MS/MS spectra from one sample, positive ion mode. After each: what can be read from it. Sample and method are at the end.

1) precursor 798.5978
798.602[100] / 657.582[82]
PE 40:3, C45H84NO8P, [M+H]+; phosphatidylethanolamine by its class-specific fragments. tR 458 s.
Fragment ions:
- m/z 798.602 C45H85NO8P+ (precursor)
- m/z 657.582 C43H77O4+

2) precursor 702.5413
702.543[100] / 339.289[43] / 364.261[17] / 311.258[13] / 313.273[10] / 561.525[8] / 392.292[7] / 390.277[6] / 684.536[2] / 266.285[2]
Ion C39H77NO7P+, likely [M+H]+ of C39H76NO7P; structure open. Confidence 0.99. tR 433 s.
Fragment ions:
- m/z 702.543 C39H77NO7P+ (precursor)
- m/z 561.525 C37H69O3+
- m/z 392.292 C20H43NO4P+
- m/z 390.277 C20H41NO4P+
- m/z 339.289 C21H39O3+
- m/z 313.273 C19H37O3+
- m/z 311.258 C19H35O3+
- m/z 266.285 C18H36N+

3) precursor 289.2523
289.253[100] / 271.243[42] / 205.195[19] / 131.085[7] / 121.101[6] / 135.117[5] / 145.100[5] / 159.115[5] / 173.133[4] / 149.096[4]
Composition C20H33O+; not identified further. Confidence 1.00. tR 480 s.
Fragment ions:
- m/z 289.253 C20H33O+ (precursor)
- m/z 271.243 C20H31+ (H2O lost)
- m/z 205.195 C15H25+ (C5H8O lost)
- m/z 173.133 C13H17+
- m/z 159.115 C12H15+
- m/z 149.096 C10H13O+
- m/z 145.100 C11H13+
- m/z 135.117 C10H15+
- m/z 131.085 C10H11+
- m/z 121.101 C9H13+

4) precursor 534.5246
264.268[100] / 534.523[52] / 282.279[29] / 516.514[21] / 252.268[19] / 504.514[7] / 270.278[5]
Composition C35H68NO2+; not identified further. Confidence 1.00. tR 428 s.
Fragment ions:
- m/z 534.523 C35H68NO2+ (precursor)
- m/z 516.514 C35H66NO+ (H2O lost)
- m/z 504.514 C34H66NO+ (CH2O lost)
- m/z 282.279 C18H36NO+
- m/z 270.278 C17H36NO+
- m/z 264.268 C18H34N+
- m/z 252.268 C17H34N+

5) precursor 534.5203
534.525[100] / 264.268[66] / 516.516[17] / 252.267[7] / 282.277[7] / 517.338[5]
Ion C35H68NO2+, likely [M+H-H2O]+ of C35H69NO3; structure open. Likely class: Sphingolipids. Confidence 0.99. tR 453 s.
Fragment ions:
- m/z 534.525 C35H68NO2+ (precursor)
- m/z 282.277 C18H36NO+
- m/z 264.268 C18H34N+
- m/z 252.267 C17H34N+

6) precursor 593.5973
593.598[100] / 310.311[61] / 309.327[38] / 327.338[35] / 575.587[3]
Composition C38H77N2O2+; not identified further. Likely class: Fatty Acyls. Confidence 1.00. tR 491 s.
Fragment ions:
- m/z 593.598 C38H77N2O2+ (precursor)
- m/z 575.587 C38H75N2O+ (H2O lost)
- m/z 327.338 C20H43N2O+
- m/z 310.311 C20H40NO+
- m/z 309.327 C20H41N2+

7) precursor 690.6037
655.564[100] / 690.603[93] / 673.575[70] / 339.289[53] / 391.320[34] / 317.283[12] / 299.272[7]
Head-group and chain ions give diacylglycerol: DG 18:1_22:3, C43H76O5, [M+NH4]+. Double-bond positions are not determined. tR 501 s.
Fragment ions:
- m/z 690.603 C43H80NO5+ (precursor)
- m/z 673.575 C43H77O5+ (NH3 lost)
- m/z 655.564 C43H75O4+ (H2O + NH3 lost)
- m/z 391.320 C25H43O3+
- m/z 339.289 C21H39O3+
- m/z 317.283 C22H37O+
- m/z 299.272 C22H35+

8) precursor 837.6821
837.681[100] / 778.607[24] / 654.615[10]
[M+Na]+ of SM 42:1;O2, C47H95N2O6P. Confidence 0.94. tR 479 s.
Fragment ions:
- m/z 837.681 C47H95N2NaO6P+ (precursor)
- m/z 778.607 C44H86NNaO6P+ (C3H9N lost)

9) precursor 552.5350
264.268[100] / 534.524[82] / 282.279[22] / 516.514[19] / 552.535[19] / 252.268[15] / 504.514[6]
[M+H]+ of Cer 18:1;O2/17:0, C35H69NO3 (rule-based lipid annotation). tR 428 s.
Fragment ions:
- m/z 552.535 C35H70NO3+ (precursor)
- m/z 534.524 C35H68NO2+ (H2O lost)
- m/z 516.514 C35H66NO+ (2 H2O lost)
- m/z 504.514 C34H66NO+ (CH4O2 lost)
- m/z 282.279 C18H36NO+
- m/z 264.268 C18H34N+
- m/z 252.268 C17H34N+

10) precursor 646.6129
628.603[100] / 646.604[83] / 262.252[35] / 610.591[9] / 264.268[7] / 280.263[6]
Ion C42H80NO3+, likely [M+H]+ of C42H79NO3; structure open. Confidence 0.99. tR 489 s.
Fragment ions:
- m/z 646.604 C42H80NO3+ (precursor)
- m/z 628.603 C42H78NO2+ (H2O lost)
- m/z 610.591 C42H76NO+ (2 H2O lost)
- m/z 280.263 C18H34NO+
- m/z 264.268 C18H34N+
- m/z 262.252 C18H32N+

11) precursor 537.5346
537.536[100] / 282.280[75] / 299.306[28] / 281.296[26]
Ion C34H69N2O2+, likely [M+H]+ of C34H68N2O2; structure open. Likely class: Fatty Acyls. Confidence 0.99. tR 445 s.
Chance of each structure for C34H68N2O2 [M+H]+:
- N-[2-(hexadecanoylamino)ethyl]hexadecanamide, CCCCCCCCCCCCCCCC(=O)NCCNC(=O)CCCCCCCCCCCCCCC (0.62)
- 2-hexyl-N-[2-(2-hexyldecanoylamino)ethyl]decanamide, CCCCCCCCC(CCCCCC)C(=O)NCCNC(=O)C(CCCCCC)CCCCCCCC (0.04)
- not listed (0.34)
Fragment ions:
- m/z 537.536 C34H69N2O2+ (precursor)
- m/z 299.306 C18H39N2O+
- m/z 282.280 C18H36NO+
- m/z 281.296 C18H37N2+

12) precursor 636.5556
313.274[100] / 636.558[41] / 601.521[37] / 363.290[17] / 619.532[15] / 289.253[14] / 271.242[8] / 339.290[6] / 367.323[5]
[M+NH4]+ of DG 16:0_20:3, C39H70O5 (rule-based lipid annotation). tR 474 s.
Fragment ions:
- m/z 636.558 C39H74NO5+ (precursor)
- m/z 601.521 C39H69O4+ (H2O + NH3 lost)
- m/z 363.290 C23H39O3+
- m/z 313.274 C19H37O3+
- m/z 289.253 C20H33O+
- m/z 271.242 C20H31+

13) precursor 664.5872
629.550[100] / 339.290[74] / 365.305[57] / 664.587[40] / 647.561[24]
Lipid: DG 18:1_20:2 (C41H74O5, [M+NH4]+). tR 492 s.
Fragment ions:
- m/z 664.587 C41H78NO5+ (precursor)
- m/z 647.561 C41H75O5+ (NH3 lost)
- m/z 629.550 C41H73O4+ (H2O + NH3 lost)
- m/z 365.305 C23H41O3+
- m/z 339.290 C21H39O3+

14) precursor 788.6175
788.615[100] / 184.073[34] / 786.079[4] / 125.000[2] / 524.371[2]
Fragments are those of a phosphatidylcholine. Mass fits PC 36:1, C44H86NO8P, as [M+H]+. tR 441 s.
Fragment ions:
- m/z 788.615 C44H87NO8P+ (precursor)
- m/z 524.371 C26H55NO7P+
- m/z 184.073 C5H15NO4P+
- m/z 125.000 C2H6O4P+

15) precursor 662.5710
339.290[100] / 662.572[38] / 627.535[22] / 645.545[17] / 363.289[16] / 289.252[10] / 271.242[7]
DG 18:1_20:3, C41H72O5, [M+NH4]+; diacylglycerol by its class-specific fragments. Chain lengths come from the fragments; sn-positions and double-bond positions are open. tR 476 s.
Fragment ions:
- m/z 662.572 C41H76NO5+ (precursor)
- m/z 645.545 C41H73O5+ (NH3 lost)
- m/z 627.535 C41H71O4+ (H2O + NH3 lost)
- m/z 363.289 C23H39O3+
- m/z 339.290 C21H39O3+
- m/z 289.252 C20H33O+
- m/z 271.242 C20H31+

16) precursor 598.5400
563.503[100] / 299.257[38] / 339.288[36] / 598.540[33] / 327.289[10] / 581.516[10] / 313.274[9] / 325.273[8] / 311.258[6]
Level 3: DG 15:0_18:1 | C36H68O5 | [M+NH4]+. tR 461 s.
Fragment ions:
- m/z 598.540 C36H72NO5+ (precursor)
- m/z 581.516 C36H69O5+ (NH3 lost)
- m/z 563.503 C36H67O4+ (H2O + NH3 lost)
- m/z 339.288 C21H39O3+
- m/z 327.289 C20H39O3+
- m/z 325.273 C20H37O3+
- m/z 313.274 C19H37O3+
- m/z 311.258 C19H35O3+
- m/z 299.257 C18H35O3+

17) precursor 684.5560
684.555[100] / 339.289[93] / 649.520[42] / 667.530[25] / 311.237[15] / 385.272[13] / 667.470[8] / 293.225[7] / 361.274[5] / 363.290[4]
Lipid: DG 18:1_22:6 (C43H70O5, [M+NH4]+). Chain lengths come from the fragments; sn-positions and double-bond positions are open. tR 453 s.
Fragment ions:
- m/z 684.555 C43H74NO5+ (precursor)
- m/z 667.530 C43H71O5+ (NH3 lost)
- m/z 649.520 C43H69O4+ (H2O + NH3 lost)
- m/z 385.272 C25H37O3+
- m/z 363.290 C23H39O3+
- m/z 361.274 C23H37O3+
- m/z 339.289 C21H39O3+
- m/z 311.237 C22H31O+
- m/z 293.225 C22H29+

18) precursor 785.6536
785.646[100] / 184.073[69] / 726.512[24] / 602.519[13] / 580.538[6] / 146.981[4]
[M+H]+ of SM 40:2;O2, C45H89N2O6P. Confidence 0.98. tR 439 s.
Fragment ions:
- m/z 785.646 C45H90N2O6P+ (precursor)
- m/z 184.073 C5H15NO4P+

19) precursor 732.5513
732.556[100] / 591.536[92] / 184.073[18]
Composition C40H79NO8P+; not identified further. Confidence 0.99. tR 425 s.
Fragment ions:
- m/z 732.556 C40H79NO8P+ (precursor)
- m/z 591.536 C38H71O4+
- m/z 184.073 C5H15NO4P+

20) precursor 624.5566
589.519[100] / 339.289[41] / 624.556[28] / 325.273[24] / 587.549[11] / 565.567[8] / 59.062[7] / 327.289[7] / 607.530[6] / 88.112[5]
Lipid: DG 17:1_18:1 (C38H70O5, [M+NH4]+). tR 471 s.
Fragment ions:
- m/z 624.556 C38H74NO5+ (precursor)
- m/z 607.530 C38H71O5+ (NH3 lost)
- m/z 589.519 C38H69O4+ (H2O + NH3 lost)
- m/z 339.289 C21H39O3+
- m/z 327.289 C20H39O3+
- m/z 325.273 C20H37O3+
- m/z 88.112 C5H14N+

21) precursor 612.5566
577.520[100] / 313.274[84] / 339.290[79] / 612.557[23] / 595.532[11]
DG 16:0_18:1, C37H70O5, [M+NH4]+; diacylglycerol by its class-specific fragments. tR 476 s.
Fragment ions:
- m/z 612.557 C37H74NO5+ (precursor)
- m/z 595.532 C37H71O5+ (NH3 lost)
- m/z 577.520 C37H69O4+ (H2O + NH3 lost)
- m/z 339.290 C21H39O3+
- m/z 313.274 C19H37O3+

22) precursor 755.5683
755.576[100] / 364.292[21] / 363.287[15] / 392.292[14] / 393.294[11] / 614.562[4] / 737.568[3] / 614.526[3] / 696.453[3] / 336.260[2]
Unknown. tR 461 s.

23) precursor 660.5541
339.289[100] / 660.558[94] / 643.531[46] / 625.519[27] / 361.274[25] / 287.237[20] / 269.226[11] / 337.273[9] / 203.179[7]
DG 18:1_20:4, C41H70O5, [M+NH4]+; diacylglycerol by its class-specific fragments. tR 457 s.
Fragment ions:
- m/z 660.558 C41H74NO5+ (precursor)
- m/z 643.531 C41H71O5+ (NH3 lost)
- m/z 625.519 C41H69O4+ (H2O + NH3 lost)
- m/z 361.274 C23H37O3+
- m/z 339.289 C21H39O3+
- m/z 337.273 C21H37O3+
- m/z 287.237 C20H31O+
- m/z 269.226 C20H29+
- m/z 203.179 C15H23+

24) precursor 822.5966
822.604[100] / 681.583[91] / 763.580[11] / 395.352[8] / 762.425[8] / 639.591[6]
phosphatidylethanolamine; PE 42:5; C47H84NO8P; [M+H]+. Only the total of carbons and double bonds is known. tR 459 s.
Fragment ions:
- m/z 822.604 C47H85NO8P+ (precursor)
- m/z 763.580 C45H82NO6P+•
- m/z 681.583 C45H77O4+
- m/z 639.591 C40H79O5+
- m/z 395.352 C25H47O3+

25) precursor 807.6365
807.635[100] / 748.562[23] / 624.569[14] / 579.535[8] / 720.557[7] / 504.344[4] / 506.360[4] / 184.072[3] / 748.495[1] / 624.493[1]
[M+Na]+ of SM 40:2;O2, C45H89N2O6P. Confidence 0.91. tR 439 s.
Fragment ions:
- m/z 807.635 C45H89N2NaO6P+ (precursor)
- m/z 748.562 C42H80NNaO6P+ (C3H9N lost)
- m/z 506.360 C26H53NO6P+

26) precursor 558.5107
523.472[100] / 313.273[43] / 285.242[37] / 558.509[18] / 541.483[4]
diacylglycerol; DG 14:0_16:0; C33H64O5; [M+NH4]+. tR 443 s.
Fragment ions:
- m/z 558.509 C33H68NO5+ (precursor)
- m/z 541.483 C33H65O5+ (NH3 lost)
- m/z 523.472 C33H63O4+ (H2O + NH3 lost)
- m/z 313.273 C19H37O3+
- m/z 285.242 C17H33O3+

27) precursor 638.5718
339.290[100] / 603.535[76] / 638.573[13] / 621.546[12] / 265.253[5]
Level 3: DG 18:1_18:1 | C39H72O5 | [M+NH4]+. tR 481 s.
Fragment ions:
- m/z 638.573 C39H76NO5+ (precursor)
- m/z 621.546 C39H73O5+ (NH3 lost)
- m/z 603.535 C39H71O4+ (H2O + NH3 lost)
- m/z 339.290 C21H39O3+
- m/z 265.253 C18H33O+

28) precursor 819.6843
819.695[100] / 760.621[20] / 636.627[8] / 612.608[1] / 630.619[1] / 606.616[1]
No annotation. tR 469 s.

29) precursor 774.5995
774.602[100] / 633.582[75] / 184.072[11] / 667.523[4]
Composition C43H85NO8P+; not identified further. Confidence 0.99. tR 477 s.
Fragment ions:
- m/z 774.602 C43H85NO8P+ (precursor)
- m/z 667.523 C36H76O8P+
- m/z 633.582 C41H77O4+
- m/z 184.072 C5H15NO4P+

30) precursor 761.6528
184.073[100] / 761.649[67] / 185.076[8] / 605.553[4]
Level 3: SM 38:0;O2 | C43H89N2O6P | [M+H]+. tR 446 s.
Fragment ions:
- m/z 761.649 C43H90N2O6P+ (precursor)
- m/z 184.073 C5H15NO4P+

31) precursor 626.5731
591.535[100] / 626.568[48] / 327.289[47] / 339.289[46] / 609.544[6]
Level 3: DG 17:0_18:1 | C38H72O5 | [M+NH4]+. Double-bond positions are not determined. tR 488 s.
Fragment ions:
- m/z 626.568 C38H76NO5+ (precursor)
- m/z 609.544 C38H73O5+ (NH3 lost)
- m/z 591.535 C38H71O4+ (H2O + NH3 lost)
- m/z 339.289 C21H39O3+
- m/z 327.289 C20H39O3+

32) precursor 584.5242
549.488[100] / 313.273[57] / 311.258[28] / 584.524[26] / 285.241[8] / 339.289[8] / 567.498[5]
DG 16:0_16:1, C35H66O5, [M+NH4]+; diacylglycerol by its class-specific fragments. tR 450 s.
Fragment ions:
- m/z 584.524 C35H70NO5+ (precursor)
- m/z 567.498 C35H67O5+ (NH3 lost)
- m/z 549.488 C35H65O4+ (H2O + NH3 lost)
- m/z 339.289 C21H39O3+
- m/z 313.273 C19H37O3+
- m/z 311.258 C19H35O3+
- m/z 285.241 C17H33O3+

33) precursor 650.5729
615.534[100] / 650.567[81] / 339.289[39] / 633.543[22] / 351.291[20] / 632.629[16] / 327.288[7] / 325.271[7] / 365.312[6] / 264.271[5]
Head-group and chain ions give diacylglycerol: DG 18:1_19:2, C40H72O5, [M+NH4]+. Double-bond positions are not determined. tR 478 s.
Fragment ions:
- m/z 650.567 C40H76NO5+ (precursor)
- m/z 633.543 C40H73O5+ (NH3 lost)
- m/z 615.534 C40H71O4+ (H2O + NH3 lost)
- m/z 351.291 C25H37N+•
- m/z 339.289 C21H39O3+
- m/z 327.288 C20H39O3+
- m/z 325.271 C20H37O3+

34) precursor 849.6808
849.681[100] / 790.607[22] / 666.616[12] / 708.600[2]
[M+Na]+ of SM 43:2;O2, C48H95N2O6P. Confidence 0.96. tR 480 s.
Fragment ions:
- m/z 849.681 C48H95N2NaO6P+ (precursor)
- m/z 790.607 C45H86NNaO6P+ (C3H9N lost)

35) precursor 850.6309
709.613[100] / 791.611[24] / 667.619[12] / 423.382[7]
[M+H]+ of PE 44:5, C49H88NO8P (rule-based lipid annotation). Sum composition; the individual chains are not resolved. tR 486 s.
Fragment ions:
- m/z 791.611 C47H86NO6P+•
- m/z 709.613 C47H81O4+
- m/z 667.619 C42H83O5+
- m/z 423.382 C27H51O3+

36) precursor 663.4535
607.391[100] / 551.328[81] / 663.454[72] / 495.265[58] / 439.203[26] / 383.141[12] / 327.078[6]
Putatively Tris(2,4-di-tert-butylphenyl)phosphate (C42H63O4P, [M+H]+): CC(C)(C)c1ccc(OP(=O)(Oc2ccc(C(C)(C)C)cc2C(C)(C)C)Oc2ccc(C(C)(C)C)cc2C(C)(C)C)c(C(C)(C)C)c1. tR 456 s.
Fragment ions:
- m/z 663.454 C42H64O4P+ (precursor)
- m/z 607.391 C38H56O4P+ (C4H8 lost)
- m/z 551.328 C34H48O4P+
- m/z 495.265 C30H40O4P+
- m/z 439.203 C26H32O4P+
- m/z 383.141 C22H24O4P+

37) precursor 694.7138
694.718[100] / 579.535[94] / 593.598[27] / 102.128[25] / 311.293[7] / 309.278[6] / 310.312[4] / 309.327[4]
No annotation. tR 500 s.

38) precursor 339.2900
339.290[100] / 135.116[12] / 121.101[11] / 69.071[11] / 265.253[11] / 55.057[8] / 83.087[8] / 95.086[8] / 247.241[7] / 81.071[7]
Composition C21H39O3+; not identified further. Possibly formed in the source. Confidence 1.00. tR 480 s.
Fragment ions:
- m/z 339.290 C21H39O3+ (precursor)
- m/z 265.253 C18H33O+ (C3H6O2 lost)
- m/z 247.241 C18H31+ (C3H8O3 lost)
- m/z 135.116 C10H15+
- m/z 121.101 C9H13+
- m/z 95.086 C7H11+

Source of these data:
Source: Homo sapiens
Sample metadata: strain: Huh7 Lok cell line; method: QTOF positive mode; treatment: oleic acid; genotype: GCKR P446L variant overexpression; time: 24 h; medium: delipidated serum DMEM; dose: 200 uM; material: cells
Study: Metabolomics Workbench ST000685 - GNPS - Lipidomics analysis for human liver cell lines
